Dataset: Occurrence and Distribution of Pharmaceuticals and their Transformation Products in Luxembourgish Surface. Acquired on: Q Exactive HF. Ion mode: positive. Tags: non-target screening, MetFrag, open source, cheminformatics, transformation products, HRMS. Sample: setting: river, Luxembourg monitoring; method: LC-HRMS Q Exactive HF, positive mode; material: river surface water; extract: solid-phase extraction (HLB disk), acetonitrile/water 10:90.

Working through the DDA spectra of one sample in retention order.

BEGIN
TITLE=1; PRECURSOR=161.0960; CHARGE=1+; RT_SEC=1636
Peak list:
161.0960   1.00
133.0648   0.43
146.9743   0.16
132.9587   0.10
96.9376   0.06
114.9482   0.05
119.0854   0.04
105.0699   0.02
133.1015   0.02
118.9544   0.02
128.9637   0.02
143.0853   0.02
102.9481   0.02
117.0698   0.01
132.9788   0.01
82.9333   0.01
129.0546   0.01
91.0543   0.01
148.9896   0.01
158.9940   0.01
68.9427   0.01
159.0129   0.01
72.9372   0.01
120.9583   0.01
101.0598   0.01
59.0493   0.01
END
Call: Composition C11H13O+; not identified further.

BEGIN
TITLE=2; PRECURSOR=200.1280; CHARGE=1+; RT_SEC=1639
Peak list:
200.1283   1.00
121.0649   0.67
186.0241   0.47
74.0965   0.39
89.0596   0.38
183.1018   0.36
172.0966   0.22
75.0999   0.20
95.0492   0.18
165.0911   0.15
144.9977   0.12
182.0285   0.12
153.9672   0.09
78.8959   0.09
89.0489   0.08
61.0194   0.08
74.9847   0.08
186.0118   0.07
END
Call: Composition C10H18NO3+; not identified further.

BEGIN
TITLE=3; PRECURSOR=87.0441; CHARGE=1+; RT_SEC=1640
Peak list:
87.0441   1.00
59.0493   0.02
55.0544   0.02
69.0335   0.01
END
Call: C4H7O2+; most likely C4H6O2 as [M+H]+. No structure assigned.
Chance of each structure: Vinyl acetate, C=COC(C)=O as [M+H]+, p=0.15 | 1,4-Butynediol, OCC#CCO as [M+H]+, p=0.05 | gamma-Butyrolactone, O=C1CCCO1 as [M+H]+, p=0.05 | 3-hydroxybutyric acid, CC(O)CC(=O)O as [M+H-H2O]+, p=0.05 | other, p=0.70
